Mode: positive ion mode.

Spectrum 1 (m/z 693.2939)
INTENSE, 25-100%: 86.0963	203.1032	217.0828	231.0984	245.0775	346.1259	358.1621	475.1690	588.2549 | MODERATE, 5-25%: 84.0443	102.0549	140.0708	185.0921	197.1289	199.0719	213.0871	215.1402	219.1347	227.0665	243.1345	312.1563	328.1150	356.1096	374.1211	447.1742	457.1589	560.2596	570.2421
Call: Likely formula C27H44N6O15 ([M+H]+, ion C27H45N6O15+). (p = 0.99). Retention 2.3 min.
Annotated peaks: 84.0443: C4H6NO+; 86.0963: C5H12N+; 102.0549: C4H8NO2+; 140.0708: C7H10NO2+; 185.0921: C8H13N2O3+; 197.1289: C10H17N2O2+; 213.0871: C9H13N2O4+; 356.1096: C14H18N3O8+; 447.1742: C19H29NO11+•; 457.1589: C20H27NO11+•

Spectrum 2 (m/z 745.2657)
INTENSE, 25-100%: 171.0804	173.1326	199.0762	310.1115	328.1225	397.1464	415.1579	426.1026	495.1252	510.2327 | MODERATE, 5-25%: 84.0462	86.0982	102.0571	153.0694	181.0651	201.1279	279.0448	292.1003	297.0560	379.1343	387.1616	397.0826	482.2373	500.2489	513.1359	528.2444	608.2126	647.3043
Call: No annotation. Retention 2.4 min.

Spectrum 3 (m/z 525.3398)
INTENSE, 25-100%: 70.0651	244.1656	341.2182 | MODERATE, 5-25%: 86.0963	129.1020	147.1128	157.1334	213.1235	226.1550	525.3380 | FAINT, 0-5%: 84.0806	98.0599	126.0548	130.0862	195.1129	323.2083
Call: Likely formula C25H44N6O6 ([M+H]+, ion C25H45N6O6+). (p = 0.98). Retention 2.4 min.
Possible structures for C25H44N6O6 [M+H]+ (probability): 15% CCC(C)C(NC(=O)C(C)N)C(=O)N1CCCC1C(=O)N1CCCC1C(=O)NC(CCCCN)C(=O)O (in silico); 9% CC(C)CC(NC(=O)C(C)N)C(=O)N1CCCC1C(=O)N1CCCC1C(=O)NC(CCCCN)C(=O)O (in silico); 76% other
Annotated peaks: 70.0651: C4H8N+; 84.0806: C5H10N+; 86.0963: C5H12N+; 129.1020: C6H13N2O+; 147.1128: C6H15N2O2+; 157.1334: C8H17N2O+; 213.1235: C10H17N2O3+; 226.1550: C11H20N3O2+; 244.1656: C11H22N3O3+; 341.2182: C16H29N4O4+; 525.3380: C25H45N6O6+ precursor

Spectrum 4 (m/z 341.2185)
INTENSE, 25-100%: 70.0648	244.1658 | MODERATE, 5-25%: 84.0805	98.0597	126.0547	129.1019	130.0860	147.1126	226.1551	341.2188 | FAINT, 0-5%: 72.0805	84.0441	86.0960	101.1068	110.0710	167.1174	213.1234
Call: Level 2: prolylprolyllysine | C16H28N4O4 | [M+H]+ | NCCCCC(NC(=O)C1CCCN1C(=O)C1CCCN1)C(=O)O Possibly an in-source product of scan 3. Retention 2.4 min.
Annotated peaks: 70.0648: C4H8N+ pyrrolinium (proline/pyrrolidine immonium); 84.0805: C5H10N+; 98.0597: C5H8NO+; 101.1068: C5H13N2+; 110.0710: C5H8N3+; 126.0547: C6H8NO2+; 129.1019: C6H13N2O+; 130.0860: C6H12NO2+; 147.1126: C6H15N2O2+; 167.1174: C9H15N2O+; 213.1234: C10H17N2O3+; 226.1551: C11H20N3O2+; 244.1658: C11H22N3O3+ (loss of C5H7NO); 341.2188: C16H29N4O4+ precursor

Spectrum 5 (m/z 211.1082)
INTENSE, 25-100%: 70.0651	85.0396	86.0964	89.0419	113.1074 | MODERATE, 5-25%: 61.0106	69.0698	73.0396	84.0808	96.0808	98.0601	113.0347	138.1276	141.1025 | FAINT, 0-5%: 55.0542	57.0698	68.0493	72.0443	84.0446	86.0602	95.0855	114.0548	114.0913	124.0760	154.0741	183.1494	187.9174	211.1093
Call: Likely formula C10H14N2O3 ([M+H]+, ion C10H15N2O3+). Likely class: Carboxylic acids and derivatives. (p = 0.94). Retention 2.4 min.
Possible structures for C10H14N2O3 [M+H]+ (probability): 6% CC(=O)N1C(=O)C2CCCN2C(=O)C1C; 4% Cyclic-Pro-hyp, O=C1C2CC(O)CN2C(=O)C2CCCN12; 90% other
Annotated peaks: 55.0542: C4H7+; 69.0698: C5H9+; 70.0651: C4H8N+; 73.0396: C2H5N2O+; 84.0808: C5H10N+; 85.0396: C3H5N2O+; 86.0964: C5H12N+; 96.0808: C6H10N+; 98.0601: C5H8NO+; 113.0347: C4H5N2O2+ (loss of C6H10O); 113.1074: C6H13N2+ (loss of C4H2O3); 114.0913: C6H12NO+ (loss of C4H3NO2); 141.1025: C7H13N2O+ (loss of C3H2O2); 211.1093: C10H15N2O3+ precursor

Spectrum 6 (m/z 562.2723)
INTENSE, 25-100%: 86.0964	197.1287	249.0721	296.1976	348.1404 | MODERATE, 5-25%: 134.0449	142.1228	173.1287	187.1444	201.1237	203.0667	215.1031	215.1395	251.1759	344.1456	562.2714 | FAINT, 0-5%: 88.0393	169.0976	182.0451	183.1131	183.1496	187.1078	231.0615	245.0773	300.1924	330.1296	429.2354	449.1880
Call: Likely formula C23H39N5O11 ([M+H]+, ion C23H40N5O11+). (p = 0.98). Retention 2.4 min.
Annotated peaks: 86.0964: C5H12N+; 134.0449: C4H8NO4+; 142.1228: C8H16NO+; 173.1287: C8H17N2O2+; 183.1496: C10H19N2O+; 187.1444: C9H19N2O2+; 197.1287: C10H17N2O2+; 201.1237: C9H17N2O3+; 203.0667: C7H11N2O5+; 215.1031: C9H15N2O4+; 215.1395: C10H19N2O3+; 249.0721: C8H13N2O7+; 251.1759: C14H23N2O2+; 296.1976: C15H26N3O3+; 300.1924: C14H26N3O4+; 344.1456: C14H22N3O7+; 348.1404: C13H22N3O8+; 562.2714: C23H40N5O11+ precursor

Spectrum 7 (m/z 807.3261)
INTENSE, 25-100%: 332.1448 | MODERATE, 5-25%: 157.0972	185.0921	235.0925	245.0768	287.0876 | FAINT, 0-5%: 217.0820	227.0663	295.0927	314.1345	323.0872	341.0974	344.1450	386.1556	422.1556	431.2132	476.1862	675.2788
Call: No confident match or formula. Retention 2.5 min.

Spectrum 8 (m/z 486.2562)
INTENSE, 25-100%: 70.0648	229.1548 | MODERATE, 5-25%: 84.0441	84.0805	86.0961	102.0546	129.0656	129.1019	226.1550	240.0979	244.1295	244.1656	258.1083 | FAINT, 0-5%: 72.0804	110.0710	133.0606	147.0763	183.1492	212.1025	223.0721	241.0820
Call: Composition C21H36N5O8+; not identified further. (p = 1.00). Retention 2.6 min.
Annotated peaks: 70.0648: C4H8N+; 84.0441: C4H6NO+; 84.0805: C5H10N+; 86.0961: C5H12N+; 102.0546: C4H8NO2+; 129.0656: C5H9N2O2+; 129.1019: C6H13N2O+; 147.0763: C5H11N2O3+; 183.1492: C10H19N2O+; 226.1550: C11H20N3O2+; 229.1548: C11H21N2O3+; 240.0979: C10H14N3O4+; 244.1295: C10H18N3O4+; 244.1656: C11H22N3O3+; 258.1083: C10H16N3O5+

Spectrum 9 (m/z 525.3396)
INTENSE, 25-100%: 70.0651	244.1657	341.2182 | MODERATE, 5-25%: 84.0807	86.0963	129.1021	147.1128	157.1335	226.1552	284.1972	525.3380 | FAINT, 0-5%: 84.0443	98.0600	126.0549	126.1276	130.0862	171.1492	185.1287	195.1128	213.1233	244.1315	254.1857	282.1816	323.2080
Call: Likely formula C25H44N6O6 ([M+H]+, ion C25H45N6O6+). (p = 0.97). Retention 2.6 min.
Possible structures for C25H44N6O6 [M+H]+ (probability): 15% CCC(C)C(NC(=O)C(C)N)C(=O)N1CCCC1C(=O)N1CCCC1C(=O)NC(CCCCN)C(=O)O (in silico); 9% CC(C)CC(NC(=O)C(C)N)C(=O)N1CCCC1C(=O)N1CCCC1C(=O)NC(CCCCN)C(=O)O (in silico); 76% other
Annotated peaks: 70.0651: C4H8N+; 84.0807: C5H10N+; 86.0963: C5H12N+; 98.0600: C5H8NO+; 129.1021: C6H13N2O+; 130.0862: C6H12NO2+; 147.1128: C6H15N2O2+; 157.1335: C8H17N2O+; 213.1233: C10H17N2O3+; 226.1552: C11H20N3O2+; 244.1657: C11H22N3O3+; 282.1816: C14H24N3O3+; 284.1972: C14H26N3O3+; 323.2080: C16H27N4O3+; 341.2182: C16H29N4O4+; 525.3380: C25H45N6O6+ precursor

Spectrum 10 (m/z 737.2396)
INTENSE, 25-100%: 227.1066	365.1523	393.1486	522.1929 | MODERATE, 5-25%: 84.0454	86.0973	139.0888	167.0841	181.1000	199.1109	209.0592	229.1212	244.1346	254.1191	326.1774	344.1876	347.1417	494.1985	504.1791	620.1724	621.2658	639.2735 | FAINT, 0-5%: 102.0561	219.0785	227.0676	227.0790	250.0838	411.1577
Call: No confident match or formula. Retention 2.6 min.

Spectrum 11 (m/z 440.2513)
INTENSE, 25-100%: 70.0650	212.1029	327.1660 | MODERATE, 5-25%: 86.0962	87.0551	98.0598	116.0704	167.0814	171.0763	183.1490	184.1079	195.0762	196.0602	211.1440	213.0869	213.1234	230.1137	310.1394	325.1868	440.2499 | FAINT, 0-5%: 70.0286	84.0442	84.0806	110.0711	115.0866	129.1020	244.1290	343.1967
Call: Likely formula C20H33N5O6 ([M+H]+, ion C20H34N5O6+). (p = 0.99). Retention 2.6 min.
Possible structures for C20H33N5O6 [M+H]+ (probability): 13% CCC(C)C(N)C(=O)N1CCCC1C(=O)NC(CC(N)=O)C(=O)N1CCCC1C(=O)O (in silico); 87% other
Annotated peaks: 70.0286: C3H4NO+; 70.0650: C4H8N+; 84.0806: C5H10N+; 86.0962: C5H12N+; 87.0551: C3H7N2O+; 98.0598: C5H8NO+; 110.0711: C5H8N3+; 116.0704: C5H10NO2+; 129.1020: C6H13N2O+; 167.0814: C8H11N2O2+; 171.0763: C7H11N2O3+; 183.1490: C10H19N2O+; 184.1079: C8H14N3O2+; 195.0762: C9H11N2O3+; 196.0602: C9H10NO4+; 211.1440: C11H19N2O2+; 212.1029: C9H14N3O3+; 213.0869: C9H13N2O4+; 213.1234: C10H17N2O3+; 230.1137: C9H16N3O4+; 310.1394: C14H20N3O5+; 325.1868: C15H25N4O4+; 327.1660: C14H23N4O5+; 440.2499: C20H34N5O6+ precursor

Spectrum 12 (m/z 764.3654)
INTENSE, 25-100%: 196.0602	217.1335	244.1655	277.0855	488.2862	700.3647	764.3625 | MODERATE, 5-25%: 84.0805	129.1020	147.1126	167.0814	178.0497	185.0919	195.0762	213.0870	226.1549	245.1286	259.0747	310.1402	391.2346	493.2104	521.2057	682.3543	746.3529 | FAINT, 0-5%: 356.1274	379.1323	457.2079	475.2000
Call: Likely formula C35H53N7O10S ([M+H]+, ion C35H54N7O10S+). (p = 0.95). Retention 2.6 min.
Possible structures for C35H53N7O10S [M+H]+ (probability): 23% CS(=O)CCC(NC(=O)C(N)CCC(=O)O)C(=O)N1CCCC1C(=O)NC(Cc1ccccc1)C(=O)N1CCCC1C(=O)NC(CCCCN)C(=O)O (in silico); 77% other
Annotated peaks: 84.0805: C5H10N+; 129.1020: C6H13N2O+; 147.1126: C6H15N2O2+; 167.0814: C8H11N2O2+; 185.0919: C8H13N2O3+; 195.0762: C9H11N2O3+; 213.0870: C9H13N2O4+; 217.1335: C13H17N2O+; 226.1549: C11H20N3O2+; 244.1655: C11H22N3O3+; 245.1286: C14H17N2O2+; 391.2346: C20H31N4O4+; 521.2057: C24H33N4O7S+; 682.3543: C34H48N7O8+ (loss of CH6O2S); 700.3647: C34H50N7O9+ (loss of CH4OS); 746.3529: C35H52N7O9S+ (loss of H2O); 764.3625: C35H54N7O10S+ precursor

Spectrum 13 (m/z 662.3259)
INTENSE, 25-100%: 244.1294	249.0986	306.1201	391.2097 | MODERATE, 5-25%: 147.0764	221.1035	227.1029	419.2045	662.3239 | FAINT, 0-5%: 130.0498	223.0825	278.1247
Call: Likely formula C29H43N9O9 ([M+H]+, ion C29H44N9O9+). (p = 0.98). Retention 2.7 min.
Possible structures for C29H43N9O9 [M+H]+ (probability): 12% CC(C)CC(NC(=O)CNC(=O)C(Cc1cnc[nH]1)NC(=O)C1CCC(=O)N1)C(=O)N1CCCC1C(=O)NC(CCC(N)=O)C(=O)O (in silico); 9% CCC(C)C(NC(=O)CNC(=O)C(Cc1cnc[nH]1)NC(=O)C1CCC(=O)N1)C(=O)N1CCCC1C(=O)NC(CCC(N)=O)C(=O)O (in silico); 79% other
Annotated peaks: 130.0498: C5H8NO3+; 147.0764: C5H11N2O3+; 221.1035: C10H13N4O2+; 249.0986: C11H13N4O3+; 662.3239: C29H44N9O9+ precursor

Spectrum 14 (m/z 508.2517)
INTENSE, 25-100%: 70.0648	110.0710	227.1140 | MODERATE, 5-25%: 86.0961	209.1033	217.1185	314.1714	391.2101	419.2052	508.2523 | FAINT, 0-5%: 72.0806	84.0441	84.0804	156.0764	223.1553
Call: Likely formula C22H33N7O7 ([M+H]+, ion C22H34N7O7+). (p = 0.93). Retention 2.7 min.
Possible structures for C22H33N7O7 [M+H]+ (probability): 21% CCC(C)C(NC(=O)CNC(=O)C1CCC(=O)N1)C(=O)NC(Cc1cnc[nH]1)C(=O)NC(C)C(=O)O (in silico); 79% other
Annotated peaks: 70.0648: C4H8N+; 86.0961: C5H12N+; 110.0710: C5H8N3+; 209.1033: C9H13N4O2+; 217.1185: C9H17N2O4+; 227.1140: C9H15N4O3+; 508.2523: C22H34N7O7+ precursor

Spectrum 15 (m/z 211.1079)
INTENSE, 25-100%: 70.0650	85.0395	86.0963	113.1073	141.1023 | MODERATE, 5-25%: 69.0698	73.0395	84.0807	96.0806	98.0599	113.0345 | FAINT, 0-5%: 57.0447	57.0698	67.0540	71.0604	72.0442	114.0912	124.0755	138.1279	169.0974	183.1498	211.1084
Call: Composition C10H15N2O3+; not identified further. Likely class: Carboxylic acids and derivatives. (p = 0.99). Retention 2.7 min.
Annotated peaks: 57.0698: C4H9+; 69.0698: C5H9+; 70.0650: C4H8N+; 73.0395: C2H5N2O+; 84.0807: C5H10N+; 85.0395: C3H5N2O+; 86.0963: C5H12N+; 96.0806: C6H10N+; 98.0599: C5H8NO+; 113.0345: C4H5N2O2+ (loss of C6H10O); 113.1073: C6H13N2+ (loss of C4H2O3); 114.0912: C6H12NO+ (loss of C4H3NO2); 141.1023: C7H13N2O+ (loss of C3H2O2); 169.0974: C8H13N2O2+ (loss of C2H2O); 211.1084: C10H15N2O3+ precursor

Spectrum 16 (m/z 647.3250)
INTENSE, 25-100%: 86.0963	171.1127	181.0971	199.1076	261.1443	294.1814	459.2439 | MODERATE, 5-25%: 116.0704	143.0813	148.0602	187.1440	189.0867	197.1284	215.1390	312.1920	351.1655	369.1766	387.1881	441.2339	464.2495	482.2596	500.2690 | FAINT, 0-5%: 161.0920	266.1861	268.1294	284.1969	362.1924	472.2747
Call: Likely formula C27H46N6O12 ([M+H]+, ion C27H47N6O12+). (p = 0.95). Retention 2.8 min.
Annotated peaks: 86.0963: C5H12N+; 116.0704: C5H10NO2+; 143.0813: C6H11N2O2+; 148.0602: C5H10NO4+; 161.0920: C6H13N2O3+; 171.1127: C8H15N2O2+; 181.0971: C9H13N2O2+; 187.1440: C9H19N2O2+; 189.0867: C7H13N2O4+; 197.1284: C10H17N2O2+; 199.1076: C9H15N2O3+; 215.1390: C10H19N2O3+; 261.1443: C11H21N2O5+; 268.1294: C12H18N3O4+; 284.1969: C14H26N3O3+; 294.1814: C15H24N3O3+; 312.1920: C15H26N3O4+; 362.1924: C15H28N3O7+; 387.1881: C16H27N4O7+; 500.2690: C21H42NO12+

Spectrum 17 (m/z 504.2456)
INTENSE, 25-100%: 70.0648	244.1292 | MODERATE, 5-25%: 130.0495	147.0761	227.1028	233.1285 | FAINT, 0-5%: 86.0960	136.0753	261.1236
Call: Composition C24H34N5O7+; not identified further. Likely class: Polypeptides. (p = 1.00). Retention 2.8 min.
Annotated peaks: 70.0648: C4H8N+; 130.0495: C5H8NO3+; 147.0761: C5H11N2O3+; 227.1028: C10H15N2O4+; 233.1285: C13H17N2O2+; 244.1292: C10H18N3O4+

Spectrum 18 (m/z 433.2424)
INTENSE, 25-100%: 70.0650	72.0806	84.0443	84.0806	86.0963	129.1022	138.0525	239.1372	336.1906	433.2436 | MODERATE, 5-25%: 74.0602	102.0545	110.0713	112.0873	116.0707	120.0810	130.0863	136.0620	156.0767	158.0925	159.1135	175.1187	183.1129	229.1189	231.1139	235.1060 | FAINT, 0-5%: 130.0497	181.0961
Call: Likely formula C20H34N4O5 ([M+Na]+, ion C20H34N4NaO5+). Likely class: Polypeptides. (p = 0.92). Retention 2.8 min.
Possible structures for C20H34N4O5 [M+Na]+ (probability): 34% CC(C)C(N)C(=O)NC(C(=O)N1CCCC1C(=O)N1CCCC1C(=O)O)C(C)C; 66% other
Annotated peaks: 70.0650: C4H8N+; 72.0806: C4H10N+; 74.0602: C3H8NO+; 84.0443: C4H6NO+; 84.0806: C5H10N+; 86.0963: C5H12N+; 102.0545: C4H8NO2+; 110.0713: C5H8N3+; 112.0873: C5H10N3+; 116.0707: C5H10NO2+; 120.0810: C8H10N+; 129.1022: C6H13N2O+; 130.0497: C5H8NO3+; 130.0863: C6H12NO2+; 138.0525: C5H9NNaO2+; 156.0767: C6H10N3O2+; 158.0925: C6H12N3O2+; 175.1187: C6H15N4O2+; 183.1129: C9H15N2O2+; 235.1060: C10H16N2NaO3+; 239.1372: C10H20N2NaO3+; 433.2436: C20H34N4NaO5+ precursor

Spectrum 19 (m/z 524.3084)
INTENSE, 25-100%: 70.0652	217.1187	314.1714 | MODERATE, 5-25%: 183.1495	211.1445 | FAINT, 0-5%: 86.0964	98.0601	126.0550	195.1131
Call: Likely formula C25H41N5O7 ([M+H]+, ion C25H42N5O7+). (p = 0.99). Retention 2.8 min.
Possible structures for C25H41N5O7 [M+H]+ (probability): 16% CCC(C)C(NC(=O)C1CCCN1)C(=O)N1CCCC1C(=O)N1CCCC1C(=O)NC(C(=O)O)C(C)O (in silico); 8% CC(C)CC(NC(=O)C1CCCN1)C(=O)N1CCCC1C(=O)N1CCCC1C(=O)NC(C(=O)O)C(C)O (in silico); 76% other
Annotated peaks: 70.0652: C4H8N+; 98.0601: C5H8NO+; 183.1495: C10H19N2O+; 211.1445: C11H19N2O2+; 217.1187: C9H17N2O4+; 314.1714: C14H24N3O5+

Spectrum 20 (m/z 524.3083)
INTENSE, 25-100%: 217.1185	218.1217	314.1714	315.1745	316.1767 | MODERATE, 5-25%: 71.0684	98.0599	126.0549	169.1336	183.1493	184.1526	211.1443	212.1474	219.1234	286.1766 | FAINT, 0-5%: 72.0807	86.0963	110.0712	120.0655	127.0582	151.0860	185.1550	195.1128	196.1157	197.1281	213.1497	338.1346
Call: Likely formula C25H41N5O7 ([M+H]+, ion C25H42N5O7+). (p = 0.98). Retention 2.8 min.
Annotated peaks: 86.0963: C5H12N+; 98.0599: C5H8NO+; 126.0549: C6H8NO2+; 169.1336: C9H17N2O+; 183.1493: C10H19N2O+; 197.1281: C10H17N2O2+; 211.1443: C11H19N2O2+; 217.1185: C9H17N2O4+; 286.1766: C13H24N3O4+; 314.1714: C14H24N3O5+

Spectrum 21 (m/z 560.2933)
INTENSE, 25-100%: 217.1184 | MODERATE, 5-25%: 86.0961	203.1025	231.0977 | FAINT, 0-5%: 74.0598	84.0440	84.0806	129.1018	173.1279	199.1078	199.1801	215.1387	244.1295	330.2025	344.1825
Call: Likely formula C24H41N5O10 ([M+H]+, ion C24H42N5O10+). Likely class: Polypeptides. (p = 0.96). Retention 2.8 min.
Possible structures for C24H41N5O10 [M+H]+ (probability): 12% CCC(C)C(NC(=O)C(CCC(=O)O)NC(=O)C(N)C(C)O)C(=O)N1CCCC1C(=O)NC(C(=O)O)C(C)O (in silico); 7% CC(C)CC(NC(=O)C(CCC(=O)O)NC(=O)C(N)C(C)O)C(=O)N1CCCC1C(=O)NC(C(=O)O)C(C)O (in silico); 81% other
Annotated peaks: 86.0961: C5H12N+; 203.1025: C8H15N2O4+; 217.1184: C9H17N2O4+; 231.0977: C9H15N2O5+; 330.2025: C15H28N3O5+

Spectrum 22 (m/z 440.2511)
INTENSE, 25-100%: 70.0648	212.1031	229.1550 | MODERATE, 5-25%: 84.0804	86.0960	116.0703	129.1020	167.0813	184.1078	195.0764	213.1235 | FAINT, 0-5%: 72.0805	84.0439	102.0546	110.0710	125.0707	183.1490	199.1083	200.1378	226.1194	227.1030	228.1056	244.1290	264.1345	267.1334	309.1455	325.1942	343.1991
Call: Likely formula C20H33N5O6 ([M+H]+, ion C20H34N5O6+). (p = 0.99). Retention 2.9 min.
Annotated peaks: 70.0648: C4H8N+; 84.0804: C5H10N+; 86.0960: C5H12N+; 110.0710: C5H8N3+; 116.0703: C5H10NO2+; 125.0707: C6H9N2O+; 129.1020: C6H13N2O+; 167.0813: C8H11N2O2+; 184.1078: C8H14N3O2+; 195.0764: C9H11N2O3+; 212.1031: C9H14N3O3+; 213.1235: C10H17N2O3+; 229.1550: C11H21N2O3+; 309.1455: C15H21N2O5+

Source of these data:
Sample origin: Escherichia coli
MS platform: Orbitrap ID-X
Study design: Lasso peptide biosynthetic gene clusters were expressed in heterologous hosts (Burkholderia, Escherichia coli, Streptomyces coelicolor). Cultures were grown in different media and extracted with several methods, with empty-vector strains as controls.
This injection: method: Orbitrap ID-X LC-MS/MS; extract: methanol pellet extraction; medium: LB
Data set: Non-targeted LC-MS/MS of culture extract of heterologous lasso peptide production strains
